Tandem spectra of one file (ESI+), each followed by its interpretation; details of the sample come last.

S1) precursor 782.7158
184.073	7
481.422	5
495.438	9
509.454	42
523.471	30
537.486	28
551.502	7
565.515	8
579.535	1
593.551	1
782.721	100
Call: Best ion formula, uncertain: C48H96NO6+. RT 615 s.

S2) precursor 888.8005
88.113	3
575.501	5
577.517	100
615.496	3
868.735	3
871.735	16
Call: Ion C56H106NO6+, likely [M+NH4]+ of C56H102O6; structure open. RT 601 s.

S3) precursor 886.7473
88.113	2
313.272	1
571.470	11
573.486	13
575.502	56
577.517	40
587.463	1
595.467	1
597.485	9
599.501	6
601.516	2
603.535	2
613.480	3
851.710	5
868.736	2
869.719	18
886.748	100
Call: Best ion formula, uncertain: C55H100NO7+. RT 591 s.

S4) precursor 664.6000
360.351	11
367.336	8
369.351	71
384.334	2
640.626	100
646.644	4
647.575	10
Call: Fragments are those of a cholesteryl ester. Mass fits CE 18:3, C45H74O2, as [M+NH4]+. RT 556 s.

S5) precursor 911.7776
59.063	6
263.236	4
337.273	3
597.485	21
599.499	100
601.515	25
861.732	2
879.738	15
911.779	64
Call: Composition C57H103N2O6+; not identified further. This ion alone may not settle the call. RT 605 s.

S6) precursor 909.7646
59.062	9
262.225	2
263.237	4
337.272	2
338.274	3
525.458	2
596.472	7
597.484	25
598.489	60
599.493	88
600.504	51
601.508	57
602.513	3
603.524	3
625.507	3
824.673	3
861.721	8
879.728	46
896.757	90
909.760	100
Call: Composition C57H101N2O6+; not identified further. This ion alone may not settle the call. RT 596 s.

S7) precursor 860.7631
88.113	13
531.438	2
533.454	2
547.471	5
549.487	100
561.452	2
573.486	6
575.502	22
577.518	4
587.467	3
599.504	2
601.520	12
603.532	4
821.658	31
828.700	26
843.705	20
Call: Ion C54H102NO6+, likely [M+NH4]+ of C54H98O6; structure open. RT 582 s.

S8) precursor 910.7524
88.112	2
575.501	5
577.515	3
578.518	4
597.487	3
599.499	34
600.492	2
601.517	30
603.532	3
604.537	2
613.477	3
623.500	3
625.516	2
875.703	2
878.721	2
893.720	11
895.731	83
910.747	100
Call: Composition C57H100NO7+; not identified further. Class: Glycerolipids. RT 581 s.

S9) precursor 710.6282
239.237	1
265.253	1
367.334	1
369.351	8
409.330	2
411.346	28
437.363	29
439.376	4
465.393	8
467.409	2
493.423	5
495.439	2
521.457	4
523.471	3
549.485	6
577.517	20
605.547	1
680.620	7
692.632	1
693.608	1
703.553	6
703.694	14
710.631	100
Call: Composition C43H84NO6+; not identified further. Class: Glycerolipids. RT 557 s.

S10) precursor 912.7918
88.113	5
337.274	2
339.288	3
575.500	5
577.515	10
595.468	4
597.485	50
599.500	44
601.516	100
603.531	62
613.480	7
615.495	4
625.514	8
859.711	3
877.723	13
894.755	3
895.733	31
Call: Ion C58H106NO6+, likely [M+NH4]+ of C58H102O6; structure open. Class: Glycerolipids. RT 594 s.

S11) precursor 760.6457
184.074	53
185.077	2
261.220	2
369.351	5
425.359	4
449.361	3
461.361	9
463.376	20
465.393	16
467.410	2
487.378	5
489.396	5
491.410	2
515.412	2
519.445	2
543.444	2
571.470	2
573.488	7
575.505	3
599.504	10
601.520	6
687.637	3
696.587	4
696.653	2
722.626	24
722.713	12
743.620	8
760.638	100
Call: Formula only (level 4): ion C47H86NO6+; adduct uncertain. RT 549 s.

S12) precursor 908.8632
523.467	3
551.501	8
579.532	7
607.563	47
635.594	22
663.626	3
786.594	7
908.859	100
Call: triacylglycerol; TG 54:0; C57H110O6; [M+NH4]+. RT 682 s.

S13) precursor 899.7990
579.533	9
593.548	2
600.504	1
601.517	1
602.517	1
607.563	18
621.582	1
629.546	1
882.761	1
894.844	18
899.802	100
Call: Ion C56H108NaO6+, likely [M+Na]+ of C56H108O6; structure open. Class: Glycerolipids. RT 674 s.

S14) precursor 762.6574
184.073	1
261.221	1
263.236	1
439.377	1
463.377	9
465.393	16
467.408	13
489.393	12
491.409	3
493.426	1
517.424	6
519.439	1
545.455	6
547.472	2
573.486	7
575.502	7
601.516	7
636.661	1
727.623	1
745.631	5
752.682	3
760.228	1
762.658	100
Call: triacylglycerol; TG 44:3; C47H84O6; [M+NH4]+. RT 564 s.

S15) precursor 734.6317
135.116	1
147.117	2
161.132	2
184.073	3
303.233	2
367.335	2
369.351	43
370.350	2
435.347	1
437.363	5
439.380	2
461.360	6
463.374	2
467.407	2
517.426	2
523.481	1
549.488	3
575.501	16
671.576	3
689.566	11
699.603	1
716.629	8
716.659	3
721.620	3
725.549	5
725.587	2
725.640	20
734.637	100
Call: Lipid: TG 42:3 (C45H80O6, [M+NH4]+). RT 551 s.

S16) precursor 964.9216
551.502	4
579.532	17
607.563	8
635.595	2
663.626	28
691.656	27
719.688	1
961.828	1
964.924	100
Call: Level 3: TG 58:0 | C61H118O6 | [M+NH4]+. RT 716 s.

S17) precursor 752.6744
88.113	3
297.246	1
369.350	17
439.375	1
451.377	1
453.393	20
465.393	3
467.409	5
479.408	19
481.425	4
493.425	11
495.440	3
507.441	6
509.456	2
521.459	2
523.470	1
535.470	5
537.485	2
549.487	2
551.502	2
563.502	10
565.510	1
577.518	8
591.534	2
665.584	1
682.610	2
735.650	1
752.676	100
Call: Composition C46H90NO6+; not identified further. RT 584 s.

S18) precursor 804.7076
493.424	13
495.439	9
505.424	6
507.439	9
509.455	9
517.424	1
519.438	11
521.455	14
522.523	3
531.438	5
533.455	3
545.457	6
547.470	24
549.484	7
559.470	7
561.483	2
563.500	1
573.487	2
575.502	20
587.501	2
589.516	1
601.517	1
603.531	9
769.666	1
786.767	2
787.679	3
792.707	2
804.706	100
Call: triacylglycerol; TG 47:3; C50H90O6; [M+NH4]+. RT 592 s.

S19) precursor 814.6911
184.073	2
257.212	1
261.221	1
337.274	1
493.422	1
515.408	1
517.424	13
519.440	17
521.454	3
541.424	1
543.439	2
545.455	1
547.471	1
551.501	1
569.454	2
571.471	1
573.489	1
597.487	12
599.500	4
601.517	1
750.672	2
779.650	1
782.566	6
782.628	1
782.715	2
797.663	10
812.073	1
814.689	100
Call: [M+NH4]+ of TG 48:5, C51H88O6 (rule-based lipid annotation). RT 573 s.

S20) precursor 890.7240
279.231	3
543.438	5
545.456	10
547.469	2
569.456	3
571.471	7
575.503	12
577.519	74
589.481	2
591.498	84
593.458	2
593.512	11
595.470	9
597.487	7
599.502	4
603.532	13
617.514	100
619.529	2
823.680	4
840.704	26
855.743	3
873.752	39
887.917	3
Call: Composition C57H96NO6+; not identified further. RT 575 s.

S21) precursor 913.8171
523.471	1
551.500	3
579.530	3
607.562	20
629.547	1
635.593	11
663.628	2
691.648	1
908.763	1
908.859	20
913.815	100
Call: Best ion formula, uncertain: C57H110NaO6+. RT 682 s.

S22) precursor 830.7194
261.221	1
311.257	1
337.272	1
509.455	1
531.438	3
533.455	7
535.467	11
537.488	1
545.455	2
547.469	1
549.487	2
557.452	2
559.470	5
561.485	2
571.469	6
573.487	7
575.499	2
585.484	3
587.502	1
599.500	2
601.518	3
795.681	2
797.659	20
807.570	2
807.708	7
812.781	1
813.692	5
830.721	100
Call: Lipid: TG 49:4 (C52H92O6, [M+NH4]+). RT 595 s.

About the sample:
Run type: pooled QC
Study: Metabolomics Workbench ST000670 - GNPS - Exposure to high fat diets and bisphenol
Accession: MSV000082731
